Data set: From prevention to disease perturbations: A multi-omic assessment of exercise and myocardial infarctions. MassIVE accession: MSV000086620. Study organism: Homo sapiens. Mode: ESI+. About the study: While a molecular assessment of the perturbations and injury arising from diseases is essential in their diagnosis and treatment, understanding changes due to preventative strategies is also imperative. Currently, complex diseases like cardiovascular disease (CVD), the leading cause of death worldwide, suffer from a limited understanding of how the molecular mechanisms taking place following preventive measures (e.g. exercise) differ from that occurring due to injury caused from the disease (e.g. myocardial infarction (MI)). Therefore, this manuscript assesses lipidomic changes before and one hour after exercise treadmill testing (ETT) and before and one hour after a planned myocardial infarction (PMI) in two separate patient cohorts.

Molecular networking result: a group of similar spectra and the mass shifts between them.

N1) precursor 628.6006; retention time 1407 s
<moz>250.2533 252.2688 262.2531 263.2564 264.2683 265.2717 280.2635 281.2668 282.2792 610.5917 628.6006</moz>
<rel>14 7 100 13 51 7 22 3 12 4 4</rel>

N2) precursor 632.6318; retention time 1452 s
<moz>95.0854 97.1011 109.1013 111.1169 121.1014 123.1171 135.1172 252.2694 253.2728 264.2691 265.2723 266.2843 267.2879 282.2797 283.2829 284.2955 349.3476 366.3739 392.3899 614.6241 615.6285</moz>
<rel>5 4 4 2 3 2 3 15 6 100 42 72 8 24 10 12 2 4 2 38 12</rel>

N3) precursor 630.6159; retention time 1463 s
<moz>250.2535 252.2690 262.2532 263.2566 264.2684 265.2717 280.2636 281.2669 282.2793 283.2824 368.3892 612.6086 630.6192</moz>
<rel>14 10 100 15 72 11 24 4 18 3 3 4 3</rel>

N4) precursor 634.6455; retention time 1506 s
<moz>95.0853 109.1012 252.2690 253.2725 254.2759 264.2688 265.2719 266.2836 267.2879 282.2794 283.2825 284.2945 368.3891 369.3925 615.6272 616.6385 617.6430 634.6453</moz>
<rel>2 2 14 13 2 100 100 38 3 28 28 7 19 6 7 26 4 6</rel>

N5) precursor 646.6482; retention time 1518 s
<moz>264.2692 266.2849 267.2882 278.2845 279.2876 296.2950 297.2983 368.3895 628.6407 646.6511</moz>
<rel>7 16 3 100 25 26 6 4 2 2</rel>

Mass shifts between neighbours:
N4 vs N2: delta m/z 2.0137, +H2
N2 vs N3: delta m/z 2.0159, +H2
N3 vs N1: delta m/z 2.0153, +H2
N5 vs N3: delta m/z 16.0323, +CH4

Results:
N2: Lipid: Cer 18:1;O2/24:0 (C42H83NO3, [M+H-H2O]+).
N4: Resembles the [M+H-H2O]+ spectrum of Cer 42:2;O2 (m/z 630.6184); the precursor differs by +H4. (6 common, 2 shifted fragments) Ion formula C42H84NO2+. The scaffold is a hypothesis.
N3: [M+H-H2O]+ of Cer 42:2;O2, C42H81NO3 (rule-based lipid annotation). Only the total of carbons and double bonds is known.
N1: Cer 42:3;O2, C42H79NO3, [M+H-H2O]+; ceramide by its class-specific fragments.
N5: Ion formula C43H84NO2+; adduct and structure open. Likely class: Sphingolipids.
